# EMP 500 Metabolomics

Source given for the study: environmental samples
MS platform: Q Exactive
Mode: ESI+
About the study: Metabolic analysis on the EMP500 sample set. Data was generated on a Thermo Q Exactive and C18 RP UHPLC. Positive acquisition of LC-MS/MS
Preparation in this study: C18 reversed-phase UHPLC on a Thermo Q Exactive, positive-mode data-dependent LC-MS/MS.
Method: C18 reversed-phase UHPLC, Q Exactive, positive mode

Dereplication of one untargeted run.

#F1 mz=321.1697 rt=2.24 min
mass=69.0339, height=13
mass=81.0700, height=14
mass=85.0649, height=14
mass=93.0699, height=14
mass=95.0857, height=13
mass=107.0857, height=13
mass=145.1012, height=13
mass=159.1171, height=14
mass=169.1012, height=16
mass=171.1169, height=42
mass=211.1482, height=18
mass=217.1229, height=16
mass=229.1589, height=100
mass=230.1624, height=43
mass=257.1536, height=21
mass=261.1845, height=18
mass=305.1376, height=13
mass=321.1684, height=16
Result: Ion C18H25O5+, likely [M+H]+ of C18H24O5; structure open.
Peak formulas, by exact mass: 321.1684 = precursor; 305.1376 = C17H21O5+ loss of CH4; 257.1536 = C17H21O2+ loss of CH2O2 + H2O; 229.1589 = C16H21O+ loss of C2H4O4; 217.1229 = C14H17O2+; 211.1482 = C16H19+; 171.1169 = C13H15+; 169.1012 = C13H13+; 107.0857 = C8H11+; 95.0857 = C7H11+; 93.0699 = C7H9+; 85.0649 = C5H9O+; 81.0700 = C6H9+; 69.0339 = C4H5O+

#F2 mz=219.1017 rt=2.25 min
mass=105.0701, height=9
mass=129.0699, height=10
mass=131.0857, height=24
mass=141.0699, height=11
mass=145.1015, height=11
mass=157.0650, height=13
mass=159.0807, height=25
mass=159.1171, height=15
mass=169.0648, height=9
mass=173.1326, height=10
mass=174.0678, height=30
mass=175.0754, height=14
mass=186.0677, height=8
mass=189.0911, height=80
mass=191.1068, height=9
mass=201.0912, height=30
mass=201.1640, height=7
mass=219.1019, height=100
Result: The ion is C13H15O3+.
Peak formulas, by exact mass: 219.1019 = precursor; 201.0912 = C13H13O2+ loss of H2O; 191.1068 = C12H15O2+ loss of CO; 189.0911 = C12H13O2+ loss of CH2O; 186.0677 = C12H10O2+•; 175.0754 = C11H11O2+ loss of C2H4O; 174.0678 = C11H10O2+•; 169.0648 = C12H9O+ loss of CH6O2; 159.0807 = C11H11O+ loss of C2H4O2; 157.0650 = C11H9O+ loss of C2H6O2; 141.0699 = C11H9+ loss of C2H6O3; 129.0699 = C10H9+ loss of C3H6O3; 105.0701 = C8H9+

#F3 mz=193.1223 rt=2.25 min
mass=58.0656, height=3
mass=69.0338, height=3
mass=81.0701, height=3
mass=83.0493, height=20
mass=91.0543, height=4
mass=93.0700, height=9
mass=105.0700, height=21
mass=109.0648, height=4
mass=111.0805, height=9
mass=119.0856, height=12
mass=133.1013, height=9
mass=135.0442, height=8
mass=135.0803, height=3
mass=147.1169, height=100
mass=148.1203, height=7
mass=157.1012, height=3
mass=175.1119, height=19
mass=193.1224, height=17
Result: The ion is C12H17O2+.
Peak formulas, by exact mass: 193.1224 = precursor; 175.1119 = C12H15O+ loss of H2O; 135.0442 = C8H7O2+ loss of C4H10; 119.0856 = C9H11+ loss of C3H6O2; 111.0805 = C7H11O+ loss of C5H6O; 105.0700 = C8H9+ loss of C4H8O2; 93.0700 = C7H9+; 91.0543 = C7H7+; 83.0493 = C5H7O+

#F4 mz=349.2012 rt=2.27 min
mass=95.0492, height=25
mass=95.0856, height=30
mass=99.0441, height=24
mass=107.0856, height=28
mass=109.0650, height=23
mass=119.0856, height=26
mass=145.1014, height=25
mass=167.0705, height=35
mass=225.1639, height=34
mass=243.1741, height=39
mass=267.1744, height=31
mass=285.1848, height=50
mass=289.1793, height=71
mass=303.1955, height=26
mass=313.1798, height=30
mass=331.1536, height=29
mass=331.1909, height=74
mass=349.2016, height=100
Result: The ion is C20H29O5+.
Peak formulas, by exact mass: 349.2016 = precursor; 331.1909 = C20H27O4+ loss of H2O; 313.1798 = C20H25O3+ loss of 2 H2O; 303.1955 = C19H27O3+ loss of CH2O2; 289.1793 = C18H25O3+ loss of C2H4O2; 285.1848 = C19H25O2+ loss of CH2O2 + H2O; 267.1744 = C19H23O+ loss of CH6O4; 243.1741 = C17H23O+; 225.1639 = C17H21+; 167.0705 = C9H11O3+; 119.0856 = C9H11+; 109.0650 = C7H9O+; 107.0856 = C8H11+; 99.0441 = C5H7O2+; 95.0856 = C7H11+; 95.0492 = C6H7O+

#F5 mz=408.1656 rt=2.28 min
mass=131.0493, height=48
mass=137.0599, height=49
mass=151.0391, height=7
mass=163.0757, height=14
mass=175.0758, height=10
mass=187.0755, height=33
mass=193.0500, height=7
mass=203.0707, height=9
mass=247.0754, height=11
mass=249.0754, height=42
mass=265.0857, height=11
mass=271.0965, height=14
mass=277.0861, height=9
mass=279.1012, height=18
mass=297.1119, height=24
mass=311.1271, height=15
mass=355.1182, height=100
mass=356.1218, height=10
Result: Ion C20H26NO8+, likely [M+NH4]+ of C20H22O8; structure open.
Peak formulas, by exact mass: 355.1182 = C20H19O6+ loss of 2 H2O + NH3; 311.1271 = C19H19O4+ loss of CH7NO4; 297.1119 = C18H17O4+; 279.1012 = C18H15O3+; 277.0861 = C18H13O3+; 271.0965 = C16H15O4+; 265.0857 = C17H13O3+; 249.0754 = C13H13O5+; 247.0754 = C17H11O2+; 203.0707 = C12H11O3+; 193.0500 = C10H9O4+; 187.0755 = C12H11O2+; 175.0758 = C11H11O2+; 163.0757 = C10H11O2+; 151.0391 = C8H7O3+; 137.0599 = C8H9O2+; 131.0493 = C9H7O+

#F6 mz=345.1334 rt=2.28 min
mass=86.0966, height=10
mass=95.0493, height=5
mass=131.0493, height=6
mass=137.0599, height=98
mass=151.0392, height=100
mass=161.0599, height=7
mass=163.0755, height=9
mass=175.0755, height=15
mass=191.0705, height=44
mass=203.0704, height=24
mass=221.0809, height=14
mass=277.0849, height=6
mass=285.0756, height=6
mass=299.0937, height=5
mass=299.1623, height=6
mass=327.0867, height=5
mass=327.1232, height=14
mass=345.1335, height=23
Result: Formula only (level 4): C19H20O6, [M+H]+.
Peak formulas, by exact mass: 345.1335 = precursor; 327.1232 = C19H19O5+ loss of H2O; 285.0756 = C16H13O5+ loss of C3H8O; 277.0849 = C18H13O3+ loss of CH8O3; 221.0809 = C12H13O4+; 203.0704 = C12H11O3+; 191.0705 = C11H11O3+; 175.0755 = C11H11O2+; 163.0755 = C10H11O2+; 161.0599 = C10H9O2+; 151.0392 = C8H7O3+; 137.0599 = C8H9O2+; 131.0493 = C9H7O+; 95.0493 = C6H7O+

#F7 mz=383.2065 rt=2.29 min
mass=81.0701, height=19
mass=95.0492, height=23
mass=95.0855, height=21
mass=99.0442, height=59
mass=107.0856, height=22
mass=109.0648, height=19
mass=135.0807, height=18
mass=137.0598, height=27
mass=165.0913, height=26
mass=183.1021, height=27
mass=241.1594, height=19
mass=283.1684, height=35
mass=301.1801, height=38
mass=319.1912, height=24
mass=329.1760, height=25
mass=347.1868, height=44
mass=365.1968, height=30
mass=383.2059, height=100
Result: The ion is C20H31O7+.
Peak formulas, by exact mass: 383.2059 = precursor; 365.1968 = C20H29O6+ loss of H2O; 347.1868 = C20H27O5+ loss of 2 H2O; 329.1760 = C20H25O4+ loss of 3 H2O; 319.1912 = C19H27O4+ loss of CH2O2 + H2O; 301.1801 = C19H25O3+ loss of CH6O4; 283.1684 = C19H23O2+; 241.1594 = C17H21O+; 183.1021 = C10H15O3+; 165.0913 = C10H13O2+; 137.0598 = C8H9O2+; 135.0807 = C9H11O+; 109.0648 = C7H9O+; 107.0856 = C8H11+; 99.0442 = C5H7O2+; 95.0855 = C7H11+; 95.0492 = C6H7O+; 81.0701 = C6H9+

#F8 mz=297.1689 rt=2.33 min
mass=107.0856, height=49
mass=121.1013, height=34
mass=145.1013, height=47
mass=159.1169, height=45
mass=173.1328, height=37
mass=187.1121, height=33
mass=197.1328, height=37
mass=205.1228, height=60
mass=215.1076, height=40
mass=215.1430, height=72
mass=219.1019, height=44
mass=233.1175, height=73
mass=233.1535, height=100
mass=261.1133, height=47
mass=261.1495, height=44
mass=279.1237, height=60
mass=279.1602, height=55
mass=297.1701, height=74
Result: The ion is C16H25O5+.
Peak formulas, by exact mass: 297.1701 = precursor; 279.1602 = C16H23O4+ loss of H2O; 261.1495 = C16H21O3+ loss of 2 H2O; 233.1535 = C15H21O2+ loss of CH2O2 + H2O; 233.1175 = C14H17O3+ loss of C2H8O2; 219.1019 = C13H15O3+ loss of C3H10O2; 215.1430 = C15H19O+ loss of CH6O4; 215.1076 = C14H15O2+ loss of C2H10O3; 205.1228 = C13H17O2+ loss of C3H8O3; 197.1328 = C15H17+; 187.1121 = C13H15O+; 107.0856 = C8H11+

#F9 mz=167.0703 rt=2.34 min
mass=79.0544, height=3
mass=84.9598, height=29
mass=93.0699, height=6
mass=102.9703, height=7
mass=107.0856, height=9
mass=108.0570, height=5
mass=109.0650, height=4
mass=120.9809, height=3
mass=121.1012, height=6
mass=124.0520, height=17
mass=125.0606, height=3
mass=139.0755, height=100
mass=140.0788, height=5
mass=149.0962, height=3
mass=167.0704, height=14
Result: Ion C9H11O3+, likely [M+H]+ of C9H10O3; structure open.
Peak formulas, by exact mass: 167.0704 = precursor; 139.0755 = C8H11O2+ loss of CO; 124.0520 = C7H8O2+•; 109.0650 = C7H9O+ loss of C2H2O2; 93.0699 = C7H9+ loss of C2H2O3

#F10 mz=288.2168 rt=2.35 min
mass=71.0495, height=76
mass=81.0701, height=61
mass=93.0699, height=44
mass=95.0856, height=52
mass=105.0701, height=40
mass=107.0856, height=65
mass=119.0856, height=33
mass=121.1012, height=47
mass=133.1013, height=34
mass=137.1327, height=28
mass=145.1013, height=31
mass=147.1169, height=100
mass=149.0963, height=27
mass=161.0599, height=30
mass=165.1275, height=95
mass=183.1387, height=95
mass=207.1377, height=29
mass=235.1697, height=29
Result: Ion C15H30NO4+, likely [M+NH4]+ of C15H26O4; structure open.
Peak formulas, by exact mass: 235.1697 = C15H23O2+ loss of 2 H2O + NH3; 207.1377 = C13H19O2+ loss of C2H11NO2; 183.1387 = C11H19O2+; 149.0963 = C10H13O+; 137.1327 = C10H17+; 119.0856 = C9H11+; 107.0856 = C8H11+; 105.0701 = C8H9+; 95.0856 = C7H11+; 93.0699 = C7H9+; 81.0701 = C6H9+; 71.0495 = C4H7O+

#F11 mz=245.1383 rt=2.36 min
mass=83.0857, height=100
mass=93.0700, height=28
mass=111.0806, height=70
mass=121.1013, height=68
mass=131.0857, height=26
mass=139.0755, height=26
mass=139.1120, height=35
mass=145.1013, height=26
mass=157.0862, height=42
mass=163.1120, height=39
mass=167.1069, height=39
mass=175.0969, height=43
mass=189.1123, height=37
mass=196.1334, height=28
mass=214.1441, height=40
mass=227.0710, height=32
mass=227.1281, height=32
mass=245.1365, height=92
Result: Unknown.

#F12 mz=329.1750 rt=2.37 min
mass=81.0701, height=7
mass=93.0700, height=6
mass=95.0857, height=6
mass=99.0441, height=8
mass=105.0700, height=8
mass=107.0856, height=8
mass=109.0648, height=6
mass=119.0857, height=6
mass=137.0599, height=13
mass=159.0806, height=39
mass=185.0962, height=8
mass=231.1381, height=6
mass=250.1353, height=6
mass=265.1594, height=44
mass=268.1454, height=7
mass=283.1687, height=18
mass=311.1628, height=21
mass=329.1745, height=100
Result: Precursor ion composition C20H25O4+; no structure assigned.
Peak formulas, by exact mass: 329.1745 = precursor; 311.1628 = C20H23O3+ loss of H2O; 283.1687 = C19H23O2+ loss of CH2O2; 268.1454 = C18H20O2+•; 265.1594 = C19H21O+ loss of CH2O2 + H2O; 250.1353 = C18H18O+•; 231.1381 = C15H19O2+ loss of C5H6O2; 185.0962 = C13H13O+; 159.0806 = C11H11O+; 137.0599 = C8H9O2+; 119.0857 = C9H11+; 109.0648 = C7H9O+; 107.0856 = C8H11+; 105.0700 = C8H9+; 99.0441 = C5H7O2+; 95.0857 = C7H11+; 93.0700 = C7H9+; 81.0701 = C6H9+

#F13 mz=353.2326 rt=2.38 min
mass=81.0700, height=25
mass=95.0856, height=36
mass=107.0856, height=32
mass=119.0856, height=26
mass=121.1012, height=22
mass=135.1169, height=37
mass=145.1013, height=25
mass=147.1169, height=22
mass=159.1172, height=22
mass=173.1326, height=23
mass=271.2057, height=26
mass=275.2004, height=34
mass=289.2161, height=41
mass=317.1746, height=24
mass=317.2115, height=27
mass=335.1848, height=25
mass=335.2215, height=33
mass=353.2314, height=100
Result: Level 4: C20H33O5+.
Peak formulas, by exact mass: 353.2314 = precursor; 335.2215 = C20H31O4+ loss of H2O; 317.2115 = C20H29O3+ loss of 2 H2O; 289.2161 = C19H29O2+ loss of CH2O2 + H2O; 275.2004 = C18H27O2+ loss of C2H6O3; 271.2057 = C19H27O+ loss of CH6O4; 119.0856 = C9H11+; 107.0856 = C8H11+; 95.0856 = C7H11+; 81.0700 = C6H9+

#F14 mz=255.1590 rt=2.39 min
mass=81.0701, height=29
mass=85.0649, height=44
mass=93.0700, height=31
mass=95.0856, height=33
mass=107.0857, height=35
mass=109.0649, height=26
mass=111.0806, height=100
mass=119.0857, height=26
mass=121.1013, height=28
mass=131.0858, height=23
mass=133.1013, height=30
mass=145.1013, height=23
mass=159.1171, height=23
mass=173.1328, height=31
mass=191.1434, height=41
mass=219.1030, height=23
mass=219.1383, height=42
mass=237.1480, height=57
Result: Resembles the [M+H-H2O]+ spectrum of Dihydroartemisinin (CC1CCC2C(C)C(O)OC3OC4(C)CCC1C32OO4, m/z 267.1591); the precursor differs by -C. (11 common, 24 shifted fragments) Ion formula C14H23O4+. The formula is firmer than the structure.
Peak formulas, by exact mass: 237.1480 = C14H21O3+ loss of H2O; 219.1383 = C14H19O2+ loss of 2 H2O; 191.1434 = C13H19O+ loss of CH2O2 + H2O; 119.0857 = C9H11+; 111.0806 = C7H11O+; 109.0649 = C7H9O+; 107.0857 = C8H11+; 95.0856 = C7H11+; 93.0700 = C7H9+; 85.0649 = C5H9O+; 81.0701 = C6H9+

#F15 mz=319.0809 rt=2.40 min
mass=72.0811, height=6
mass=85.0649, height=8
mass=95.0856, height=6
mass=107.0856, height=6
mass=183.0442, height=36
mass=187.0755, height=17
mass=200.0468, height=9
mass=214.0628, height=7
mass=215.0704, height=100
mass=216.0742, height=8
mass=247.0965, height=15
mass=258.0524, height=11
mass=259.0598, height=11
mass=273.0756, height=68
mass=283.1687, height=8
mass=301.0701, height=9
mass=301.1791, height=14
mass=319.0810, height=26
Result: Ion C16H15O7+, likely [M+H]+ of C16H14O7; structure open.
Structure candidates for C16H14O7 [M+H]+, most likely first: COc1cc(C=O)cc(-c2cc(C(=O)O)cc(OC)c2O)c1O (in silico): 0.11; none of these: 0.89
Peak formulas, by exact mass: 319.0810 = precursor; 301.0701 = C16H13O6+ loss of H2O; 273.0756 = C15H13O5+ loss of CH2O2; 259.0598 = C14H11O5+ loss of C2H4O2; 258.0524 = C14H10O5+•; 247.0965 = C14H15O4+ loss of C2O3; 215.0704 = C13H11O3+; 187.0755 = C12H11O2+; 183.0442 = C12H7O2+; 107.0856 = C8H11+; 85.0649 = C5H9O+

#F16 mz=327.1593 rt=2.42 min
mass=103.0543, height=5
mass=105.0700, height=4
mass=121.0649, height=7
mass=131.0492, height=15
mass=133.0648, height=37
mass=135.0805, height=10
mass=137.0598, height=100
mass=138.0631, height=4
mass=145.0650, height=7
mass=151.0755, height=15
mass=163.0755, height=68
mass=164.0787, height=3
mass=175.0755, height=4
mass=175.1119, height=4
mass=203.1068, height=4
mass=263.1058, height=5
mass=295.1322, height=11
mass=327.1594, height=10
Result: The ion is C20H23O4+.
Peak formulas, by exact mass: 327.1594 = precursor; 295.1322 = C19H19O3+ loss of CH4O; 263.1058 = C18H15O2+ loss of C2H8O2; 203.1068 = C13H15O2+; 175.0755 = C11H11O2+; 163.0755 = C10H11O2+; 151.0755 = C9H11O2+; 145.0650 = C10H9O+; 137.0598 = C8H9O2+; 135.0805 = C9H11O+; 133.0648 = C9H9O+; 131.0492 = C9H7O+; 121.0649 = C8H9O+; 103.0543 = C8H7+

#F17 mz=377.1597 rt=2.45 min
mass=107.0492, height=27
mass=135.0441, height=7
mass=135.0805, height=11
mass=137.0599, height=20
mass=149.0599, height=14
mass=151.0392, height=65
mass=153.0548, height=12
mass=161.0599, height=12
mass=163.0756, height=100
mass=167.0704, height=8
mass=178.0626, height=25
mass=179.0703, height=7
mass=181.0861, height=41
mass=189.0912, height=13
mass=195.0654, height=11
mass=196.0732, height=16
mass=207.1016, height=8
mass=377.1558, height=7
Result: The ion is C20H25O7+.
Peak formulas, by exact mass: 377.1558 = precursor; 207.1016 = C12H15O3+; 196.0732 = C10H12O4+•; 195.0654 = C10H11O4+; 189.0912 = C12H13O2+; 181.0861 = C10H13O3+; 179.0703 = C10H11O3+; 178.0626 = C10H10O3+•; 167.0704 = C9H11O3+; 163.0756 = C10H11O2+; 161.0599 = C10H9O2+; 153.0548 = C8H9O3+; 151.0392 = C8H7O3+; 149.0599 = C9H9O2+; 137.0599 = C8H9O2+; 135.0805 = C9H11O+; 135.0441 = C8H7O2+; 107.0492 = C7H7O+

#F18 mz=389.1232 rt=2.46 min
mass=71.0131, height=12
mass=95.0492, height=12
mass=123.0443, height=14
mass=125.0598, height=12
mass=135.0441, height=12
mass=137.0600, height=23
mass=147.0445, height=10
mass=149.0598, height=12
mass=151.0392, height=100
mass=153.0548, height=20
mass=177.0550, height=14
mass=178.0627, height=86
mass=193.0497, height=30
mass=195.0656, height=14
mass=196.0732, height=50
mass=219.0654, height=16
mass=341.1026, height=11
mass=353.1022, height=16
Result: Ion C20H21O8+, likely [M+H]+ of C20H20O8; structure open.
Structure candidates for C20H20O8 [M+H]+, most likely first: COc1cc(C2Oc3cc(C=CC=O)cc(OC)c3OC2CO)cc(O)c1O: 0.27; none of these: 0.73
Peak formulas, by exact mass: 353.1022 = C20H17O6+ loss of 2 H2O; 341.1026 = C19H17O6+ loss of CH4O2; 219.0654 = C12H11O4+; 196.0732 = C10H12O4+•; 195.0656 = C10H11O4+; 193.0497 = C10H9O4+; 178.0627 = C10H10O3+•; 177.0550 = C10H9O3+; 153.0548 = C8H9O3+; 151.0392 = C8H7O3+; 149.0598 = C9H9O2+; 147.0445 = C9H7O2+; 137.0600 = C8H9O2+; 135.0441 = C8H7O2+; 125.0598 = C7H9O2+; 123.0443 = C7H7O2+; 95.0492 = C6H7O+; 71.0131 = C3H3O2+

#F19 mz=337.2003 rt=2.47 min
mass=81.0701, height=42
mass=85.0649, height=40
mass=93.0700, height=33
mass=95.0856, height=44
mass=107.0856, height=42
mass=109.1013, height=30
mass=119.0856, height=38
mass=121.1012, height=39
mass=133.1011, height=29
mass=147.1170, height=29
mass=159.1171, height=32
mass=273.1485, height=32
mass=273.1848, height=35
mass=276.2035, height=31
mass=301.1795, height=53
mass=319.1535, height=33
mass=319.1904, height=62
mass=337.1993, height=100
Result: Ion C19H29O5+, likely [M+H]+ of C19H28O5; structure open.
Peak formulas, by exact mass: 337.1993 = precursor; 319.1904 = C19H27O4+ loss of H2O; 301.1795 = C19H25O3+ loss of 2 H2O; 273.1848 = C18H25O2+ loss of CH2O2 + H2O; 273.1485 = C17H21O3+ loss of C2H8O2; 119.0856 = C9H11+; 109.1013 = C8H13+; 107.0856 = C8H11+; 95.0856 = C7H11+; 93.0700 = C7H9+; 85.0649 = C5H9O+; 81.0701 = C6H9+

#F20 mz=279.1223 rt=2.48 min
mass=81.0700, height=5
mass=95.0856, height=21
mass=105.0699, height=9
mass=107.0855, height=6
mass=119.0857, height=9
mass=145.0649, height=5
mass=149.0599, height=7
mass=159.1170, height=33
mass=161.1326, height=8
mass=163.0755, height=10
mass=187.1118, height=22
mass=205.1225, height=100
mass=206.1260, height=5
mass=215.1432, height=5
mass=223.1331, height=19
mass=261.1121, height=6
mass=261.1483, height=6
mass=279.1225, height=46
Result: Ion C15H19O5+, likely [M+H]+ of C15H18O5; structure open.
Peak formulas, by exact mass: 279.1225 = precursor; 261.1121 = C15H17O4+ loss of H2O; 223.1331 = C13H19O3+ loss of C2O2; 205.1225 = C13H17O2+ loss of C2H2O3; 187.1118 = C13H15O+ loss of C2H4O4; 163.0755 = C10H11O2+; 161.1326 = C12H17+; 149.0599 = C9H9O2+; 145.0649 = C10H9O+; 119.0857 = C9H11+; 107.0855 = C8H11+; 105.0699 = C8H9+; 95.0856 = C7H11+; 81.0700 = C6H9+

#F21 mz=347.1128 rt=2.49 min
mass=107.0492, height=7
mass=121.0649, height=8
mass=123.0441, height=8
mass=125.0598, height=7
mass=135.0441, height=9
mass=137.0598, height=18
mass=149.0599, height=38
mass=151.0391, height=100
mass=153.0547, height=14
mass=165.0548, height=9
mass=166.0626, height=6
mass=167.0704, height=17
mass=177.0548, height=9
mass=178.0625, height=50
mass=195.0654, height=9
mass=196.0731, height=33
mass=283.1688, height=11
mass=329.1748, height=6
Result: Ion C18H19O7+, likely [M+H]+ of C18H18O7; structure open.
Structure candidates for C18H18O7 [M+H]+, most likely first: COc1cc(C(=O)C(CO)Oc2ccc(C=O)cc2OC)ccc1O (in silico): 0.16; none of these: 0.84
Peak formulas, by exact mass: 196.0731 = C10H12O4+•; 195.0654 = C10H11O4+; 178.0625 = C10H10O3+•; 177.0548 = C10H9O3+; 167.0704 = C9H11O3+; 165.0548 = C9H9O3+; 153.0547 = C8H9O3+; 151.0391 = C8H7O3+; 149.0599 = C9H9O2+; 137.0598 = C8H9O2+; 135.0441 = C8H7O2+; 125.0598 = C7H9O2+; 123.0441 = C7H7O2+; 121.0649 = C8H9O+; 107.0492 = C7H7O+

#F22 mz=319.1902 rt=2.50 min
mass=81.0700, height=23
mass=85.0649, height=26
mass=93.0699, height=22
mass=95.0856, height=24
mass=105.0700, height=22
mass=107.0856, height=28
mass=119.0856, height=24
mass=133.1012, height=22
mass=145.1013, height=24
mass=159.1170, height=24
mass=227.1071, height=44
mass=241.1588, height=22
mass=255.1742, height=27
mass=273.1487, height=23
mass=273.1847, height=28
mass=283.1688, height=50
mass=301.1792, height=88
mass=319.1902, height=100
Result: The ion is C19H27O4+. Co-elutes with F19, which gives this ion as a fragment: possibly formed in the source.
Peak formulas, by exact mass: 319.1902 = precursor; 301.1792 = C19H25O3+ loss of H2O; 283.1688 = C19H23O2+ loss of 2 H2O; 273.1847 = C18H25O2+ loss of CH2O2; 273.1487 = C17H21O3+ loss of C2H6O; 255.1742 = C18H23O+ loss of CH2O2 + H2O; 241.1588 = C17H21O+ loss of C2H6O3; 119.0856 = C9H11+; 107.0856 = C8H11+; 105.0700 = C8H9+; 95.0856 = C7H11+; 93.0699 = C7H9+; 85.0649 = C5H9O+; 81.0700 = C6H9+

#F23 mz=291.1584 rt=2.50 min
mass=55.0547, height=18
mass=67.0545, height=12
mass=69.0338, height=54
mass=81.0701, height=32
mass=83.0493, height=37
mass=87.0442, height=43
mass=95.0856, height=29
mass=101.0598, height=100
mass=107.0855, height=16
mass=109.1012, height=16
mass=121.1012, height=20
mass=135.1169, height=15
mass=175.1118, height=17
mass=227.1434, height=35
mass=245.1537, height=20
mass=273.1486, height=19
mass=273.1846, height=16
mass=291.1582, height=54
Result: The ion is C17H23O4+.
Peak formulas, by exact mass: 291.1582 = precursor; 273.1486 = C17H21O3+ loss of H2O; 245.1537 = C16H21O2+ loss of CH2O2; 227.1434 = C16H19O+ loss of CH2O2 + H2O; 175.1118 = C12H15O+; 109.1012 = C8H13+; 107.0855 = C8H11+; 101.0598 = C5H9O2+; 95.0856 = C7H11+; 87.0442 = C4H7O2+; 83.0493 = C5H7O+; 81.0701 = C6H9+; 69.0338 = C4H5O+; 67.0545 = C5H7+; 55.0547 = C4H7+

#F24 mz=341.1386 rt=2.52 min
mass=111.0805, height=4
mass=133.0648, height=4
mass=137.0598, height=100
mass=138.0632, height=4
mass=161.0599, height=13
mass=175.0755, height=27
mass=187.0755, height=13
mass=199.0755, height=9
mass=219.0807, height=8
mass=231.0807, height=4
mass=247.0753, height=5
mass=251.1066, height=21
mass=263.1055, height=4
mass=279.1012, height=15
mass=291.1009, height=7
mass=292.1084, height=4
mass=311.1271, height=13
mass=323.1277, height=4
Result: The ion is C20H21O5+.
Peak formulas, by exact mass: 311.1271 = C19H19O4+ loss of CH2O; 291.1009 = C19H15O3+ loss of CH6O2; 279.1012 = C18H15O3+ loss of C2H6O2; 251.1066 = C17H15O2+ loss of C3H6O3; 247.0753 = C17H11O2+ loss of C3H10O3; 231.0807 = C17H11O+; 219.0807 = C16H11O+; 199.0755 = C13H11O2+; 187.0755 = C12H11O2+; 175.0755 = C11H11O2+; 161.0599 = C10H9O2+; 137.0598 = C8H9O2+; 133.0648 = C9H9O+

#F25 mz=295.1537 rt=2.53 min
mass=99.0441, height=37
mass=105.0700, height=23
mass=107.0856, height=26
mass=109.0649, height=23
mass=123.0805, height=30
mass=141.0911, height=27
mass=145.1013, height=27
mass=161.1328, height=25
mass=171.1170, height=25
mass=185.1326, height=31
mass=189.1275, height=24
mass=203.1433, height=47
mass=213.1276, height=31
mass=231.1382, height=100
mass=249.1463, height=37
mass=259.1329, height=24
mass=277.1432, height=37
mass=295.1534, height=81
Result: Ion C16H23O5+, likely [M+H]+ of C16H22O5; structure open.
Peak formulas, by exact mass: 295.1534 = precursor; 277.1432 = C16H21O4+ loss of H2O; 259.1329 = C16H19O3+ loss of 2 H2O; 231.1382 = C15H19O2+ loss of CH2O2 + H2O; 213.1276 = C15H17O+ loss of CH6O4; 203.1433 = C14H19O+ loss of C2H4O4; 189.1275 = C13H17O+; 185.1326 = C14H17+; 171.1170 = C13H15+; 161.1328 = C12H17+; 141.0911 = C8H13O2+; 123.0805 = C8H11O+; 109.0649 = C7H9O+; 107.0856 = C8H11+; 105.0700 = C8H9+; 99.0441 = C5H7O2+

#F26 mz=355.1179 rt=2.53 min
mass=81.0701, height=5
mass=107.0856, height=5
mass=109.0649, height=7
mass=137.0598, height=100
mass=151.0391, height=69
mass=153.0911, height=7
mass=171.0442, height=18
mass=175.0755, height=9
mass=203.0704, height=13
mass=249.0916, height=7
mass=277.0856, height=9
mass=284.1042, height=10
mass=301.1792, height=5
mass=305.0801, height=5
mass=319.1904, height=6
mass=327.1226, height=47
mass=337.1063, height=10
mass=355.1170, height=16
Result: The ion is C20H19O6+.
Peak formulas, by exact mass: 355.1170 = precursor; 337.1063 = C20H17O5+ loss of H2O; 327.1226 = C19H19O5+ loss of CO; 305.0801 = C19H13O4+ loss of CH6O2; 277.0856 = C18H13O3+ loss of C2H6O3; 249.0916 = C17H13O2+; 203.0704 = C12H11O3+; 175.0755 = C11H11O2+; 171.0442 = C11H7O2+; 153.0911 = C9H13O2+; 151.0391 = C8H7O3+; 137.0598 = C8H9O2+; 109.0649 = C7H9O+; 107.0856 = C8H11+; 81.0701 = C6H9+

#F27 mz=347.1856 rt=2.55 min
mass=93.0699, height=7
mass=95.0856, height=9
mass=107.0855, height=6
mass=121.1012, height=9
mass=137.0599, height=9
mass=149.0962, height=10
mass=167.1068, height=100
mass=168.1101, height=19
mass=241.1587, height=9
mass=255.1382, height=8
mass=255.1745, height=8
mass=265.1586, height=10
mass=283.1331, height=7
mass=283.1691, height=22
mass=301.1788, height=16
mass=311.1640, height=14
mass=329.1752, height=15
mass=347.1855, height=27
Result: The ion is C20H27O5+.
Peak formulas, by exact mass: 347.1855 = precursor; 329.1752 = C20H25O4+ loss of H2O; 311.1640 = C20H23O3+ loss of 2 H2O; 301.1788 = C19H25O3+ loss of CH2O2; 283.1691 = C19H23O2+ loss of CH2O2 + H2O; 283.1331 = C18H19O3+ loss of C2H8O2; 265.1586 = C19H21O+ loss of CH6O4; 255.1745 = C18H23O+ loss of C2H4O4; 255.1382 = C17H19O2+ loss of C3H8O3; 241.1587 = C17H21O+; 167.1068 = C10H15O2+; 149.0962 = C10H13O+; 137.0599 = C8H9O2+; 107.0855 = C8H11+; 95.0856 = C7H11+; 93.0699 = C7H9+

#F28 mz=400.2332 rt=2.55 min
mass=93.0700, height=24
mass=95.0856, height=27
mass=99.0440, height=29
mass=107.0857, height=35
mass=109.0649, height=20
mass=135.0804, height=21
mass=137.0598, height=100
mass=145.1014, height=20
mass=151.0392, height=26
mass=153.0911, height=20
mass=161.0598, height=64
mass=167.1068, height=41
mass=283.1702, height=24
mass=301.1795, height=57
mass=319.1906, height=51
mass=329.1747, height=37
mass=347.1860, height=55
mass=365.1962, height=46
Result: Ion C20H34NO7+, likely [M+NH4]+ of C20H30O7; structure open.
Peak formulas, by exact mass: 365.1962 = C20H29O6+ loss of H2O + NH3; 347.1860 = C20H27O5+ loss of 2 H2O + NH3; 329.1747 = C20H25O4+ loss of H9NO3; 319.1906 = C19H27O4+ loss of CH7NO3; 301.1795 = C19H25O3+ loss of CH9NO4; 283.1702 = C19H23O2+; 167.1068 = C10H15O2+; 161.0598 = C10H9O2+; 153.0911 = C9H13O2+; 151.0392 = C8H7O3+; 137.0598 = C8H9O2+; 135.0804 = C9H11O+; 109.0649 = C7H9O+; 107.0857 = C8H11+; 99.0440 = C5H7O2+; 95.0856 = C7H11+; 93.0700 = C7H9+

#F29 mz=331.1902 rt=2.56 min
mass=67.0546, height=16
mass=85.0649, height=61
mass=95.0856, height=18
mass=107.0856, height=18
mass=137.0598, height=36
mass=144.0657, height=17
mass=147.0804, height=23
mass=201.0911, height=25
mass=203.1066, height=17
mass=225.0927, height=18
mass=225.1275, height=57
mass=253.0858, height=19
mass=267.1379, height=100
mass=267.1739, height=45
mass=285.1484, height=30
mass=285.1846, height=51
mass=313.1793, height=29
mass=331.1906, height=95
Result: The ion is C20H27O4+.
Peak formulas, by exact mass: 331.1906 = precursor; 313.1793 = C20H25O3+ loss of H2O; 285.1846 = C19H25O2+ loss of CH2O2; 285.1484 = C18H21O3+ loss of C2H6O; 267.1739 = C19H23O+ loss of CH2O2 + H2O; 267.1379 = C18H19O2+ loss of C2H8O2; 225.1275 = C16H17O+; 203.1066 = C13H15O2+; 201.0911 = C13H13O2+; 147.0804 = C10H11O+; 137.0598 = C8H9O2+; 107.0856 = C8H11+; 95.0856 = C7H11+; 85.0649 = C5H9O+; 67.0546 = C5H7+
